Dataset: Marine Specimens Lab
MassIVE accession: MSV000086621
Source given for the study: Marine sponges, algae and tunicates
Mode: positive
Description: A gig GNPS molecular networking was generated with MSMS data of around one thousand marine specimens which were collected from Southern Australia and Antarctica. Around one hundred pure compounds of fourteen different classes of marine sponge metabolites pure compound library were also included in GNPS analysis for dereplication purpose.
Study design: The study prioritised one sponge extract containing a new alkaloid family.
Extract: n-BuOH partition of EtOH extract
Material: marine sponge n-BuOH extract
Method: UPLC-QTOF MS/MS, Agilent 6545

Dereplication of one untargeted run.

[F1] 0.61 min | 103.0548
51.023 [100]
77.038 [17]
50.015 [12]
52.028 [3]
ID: Ion formula C8H7+; adduct and structure open. (p = 0.99).
Peak formulas, by exact mass: 51.023 C4H3+ (C4H4 lost) | 77.038 C6H5+ (C2H2 lost)

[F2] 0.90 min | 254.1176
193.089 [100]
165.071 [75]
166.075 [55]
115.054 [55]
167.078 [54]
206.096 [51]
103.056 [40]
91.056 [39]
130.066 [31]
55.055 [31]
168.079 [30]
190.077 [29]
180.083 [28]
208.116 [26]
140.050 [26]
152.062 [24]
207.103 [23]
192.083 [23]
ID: Ion C16H16NO2+, likely [M+H]+ of C16H15NO2; structure open. (p = 0.95).
Peak formulas, by exact mass: 55.055 C4H7+ | 115.054 C9H7+ | 130.066 C9H8N+ | 140.050 C10H6N+ | 165.071 C13H9+ (C3H7NO2 lost) | 168.079 C12H10N+ (C4H6O2 lost) | 206.096 C15H12N+ (CH4O2 lost)

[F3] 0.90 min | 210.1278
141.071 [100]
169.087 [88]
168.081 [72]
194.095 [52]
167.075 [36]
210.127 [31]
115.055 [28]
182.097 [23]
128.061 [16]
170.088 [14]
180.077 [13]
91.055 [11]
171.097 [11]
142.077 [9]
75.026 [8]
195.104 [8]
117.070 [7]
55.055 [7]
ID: Ion formula C15H16N+; adduct and structure open. (p = 1.00).
Possible structures for C15H15N [M+H]+ (probability): 35% Centanafadine, c1ccc2cc(C34CNCC3C4)ccc2c1 | 65% none of these
Peak formulas, by exact mass: 55.055 C4H7+ | 91.055 C7H7+ | 115.055 C9H7+ (C6H9N lost) | 117.070 C9H9+ (C6H7N lost) | 141.071 C11H9+ (C4H7N lost) | 168.081 C12H10N+ (C3H6 lost) | 182.097 C13H12N+ (C2H4 lost) | 194.095 C14H12N+ (CH4 lost) | 210.127 C15H16N+ precursor

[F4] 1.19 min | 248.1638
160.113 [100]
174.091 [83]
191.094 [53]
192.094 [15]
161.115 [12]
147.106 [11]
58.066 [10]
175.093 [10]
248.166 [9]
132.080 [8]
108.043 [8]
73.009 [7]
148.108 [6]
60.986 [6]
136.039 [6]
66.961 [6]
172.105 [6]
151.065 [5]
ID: Ion C15H22NO2+, likely [M+H]+ of C15H21NO2; structure open. (p = 0.91).
Peak formulas, by exact mass: 58.066 C3H8N+ | 108.043 C6H6NO+ | 132.080 C9H10N+ | 136.039 C7H6NO2+ | 160.113 C11H14N+ (C4H8O2 lost) | 174.091 C11H12NO+ (C4H10O lost) | 248.166 C15H22NO2+ precursor

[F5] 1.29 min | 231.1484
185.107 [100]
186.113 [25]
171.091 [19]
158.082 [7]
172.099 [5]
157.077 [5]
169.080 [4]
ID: Ion C14H19N2O+, likely [M+H]+ of C14H18N2O; structure open. (p = 0.91).
Peak formulas, by exact mass: 157.077 C10H9N2+ (C4H10O lost) | 171.091 C11H11N2+ (C3H8O lost) | 185.107 C12H13N2+ (C2H6O lost)

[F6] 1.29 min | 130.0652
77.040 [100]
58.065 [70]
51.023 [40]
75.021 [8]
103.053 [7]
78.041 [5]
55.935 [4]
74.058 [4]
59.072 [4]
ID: Ion formula C9H8N+; adduct and structure open. (p = 1.00).
Peak formulas, by exact mass: 51.023 C4H3+ (C5H5N lost) | 77.040 C6H5+ (C3H3N lost) | 103.053 C8H7+ (HCN lost)

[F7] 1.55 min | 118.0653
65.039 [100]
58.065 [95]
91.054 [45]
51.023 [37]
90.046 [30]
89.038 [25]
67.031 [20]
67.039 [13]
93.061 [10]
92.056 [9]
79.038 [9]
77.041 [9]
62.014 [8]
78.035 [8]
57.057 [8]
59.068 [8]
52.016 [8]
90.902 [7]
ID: Ion formula C8H8N+; adduct and structure open. Likely class: Indoles and derivatives. (p = 1.00).
Peak formulas, by exact mass: 51.023 C4H3+ (C4H5N lost) | 65.039 C5H5+ (C3H3N lost) | 89.038 C7H5+ (CH3N lost) | 91.054 C7H7+ (HCN lost)

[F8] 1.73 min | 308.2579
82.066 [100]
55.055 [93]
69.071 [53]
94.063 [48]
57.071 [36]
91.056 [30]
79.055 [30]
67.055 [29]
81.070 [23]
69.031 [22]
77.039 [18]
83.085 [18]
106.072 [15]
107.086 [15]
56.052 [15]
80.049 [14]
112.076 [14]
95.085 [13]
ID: Tentative composition C19H34NO2+. (p = 0.80).
Peak formulas, by exact mass: 55.055 C4H7+ | 57.071 C4H9+ | 67.055 C5H7+ | 69.071 C5H9+ | 77.039 C6H5+ | 79.055 C6H7+ | 80.049 C5H6N+ | 81.070 C6H9+ | 82.066 C5H8N+ | 83.085 C6H11+ | 95.085 C7H11+ | 107.086 C8H11+ | 112.076 C6H10NO+

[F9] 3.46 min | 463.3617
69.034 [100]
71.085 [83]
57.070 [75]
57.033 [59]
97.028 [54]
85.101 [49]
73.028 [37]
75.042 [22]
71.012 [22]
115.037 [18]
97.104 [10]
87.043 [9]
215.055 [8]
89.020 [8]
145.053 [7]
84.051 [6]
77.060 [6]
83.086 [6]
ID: Ion C25H51O7+, likely [M+H]+ of C25H50O7; structure open. (p = 0.93).
Possible structures for C25H50O7 [M+H]+ (probability): 20% sacrotride A, CCCCCCC(C)CCCCCCCCCOCC(O)COC1C(O)C(O)C(O)C1O | 9% CC(C)CCCCCCCCCCCCCCOCC(O)COC1C(O)C(O)C(O)C1O | 3% CCCCCCCCCCCCCCCCCOCC(O)COC1C(O)C(O)C(O)C1O (in silico) | 68% none of these
Peak formulas, by exact mass: 57.033 C3H5O+ | 57.070 C4H9+ | 69.034 C4H5O+ | 71.012 C3H3O2+ | 71.085 C5H11+ | 73.028 C3H5O2+ | 77.060 C3H9O2+ | 83.086 C6H11+ | 85.101 C6H13+ | 87.043 C4H7O2+ | 97.028 C5H5O2+

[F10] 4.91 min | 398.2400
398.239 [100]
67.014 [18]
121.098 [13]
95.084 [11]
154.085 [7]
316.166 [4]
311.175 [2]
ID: No confident match or formula.

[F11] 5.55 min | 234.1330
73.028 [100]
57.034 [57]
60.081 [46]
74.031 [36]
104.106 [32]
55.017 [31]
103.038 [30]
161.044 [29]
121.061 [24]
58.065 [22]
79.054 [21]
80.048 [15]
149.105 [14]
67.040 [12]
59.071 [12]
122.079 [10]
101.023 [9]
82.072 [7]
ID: Ion formula C10H20NO5+; adduct and structure open. (p = 1.00).
Possible structures (probability): 9% C[N+](C)(C)CCOC(=O)C(O)CCC(=O)O as [M]+ (in silico) | 6% Hydroxypropionylcarnitine, C[N+](C)(C)CC(CC(=O)[O-])OC(=O)CCO as [M+H]+ | 85% none of these
Peak formulas, by exact mass: 55.017 C3H3O+ | 57.034 C3H5O+ | 58.065 C3H8N+ | 60.081 C3H10N+ | 73.028 C3H5O2+ | 79.054 C6H7+ | 101.023 C4H5O3+ | 103.038 C4H7O3+ | 104.106 C5H14NO+ | 161.044 C6H9O5+ (C4H11N lost)

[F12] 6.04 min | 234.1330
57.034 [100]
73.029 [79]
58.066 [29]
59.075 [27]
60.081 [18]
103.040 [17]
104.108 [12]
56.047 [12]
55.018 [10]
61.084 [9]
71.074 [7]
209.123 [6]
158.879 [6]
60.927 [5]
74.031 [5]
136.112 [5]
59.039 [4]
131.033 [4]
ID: Ion formula C10H20NO5+; adduct and structure open. (p = 1.00).
Possible structures (probability): 9% C[N+](C)(C)CCOC(=O)C(O)CCC(=O)O as [M]+ (in silico) | 6% Hydroxypropionylcarnitine, C[N+](C)(C)CC(CC(=O)[O-])OC(=O)CCO as [M+H]+ | 85% none of these
Peak formulas, by exact mass: 55.018 C3H3O+ | 57.034 C3H5O+ | 58.066 C3H8N+ | 60.081 C3H10N+ | 73.029 C3H5O2+ | 104.108 C5H14NO+ | 131.033 C5H7O4+ | 136.112 C9H14N+ (CH6O5 lost)
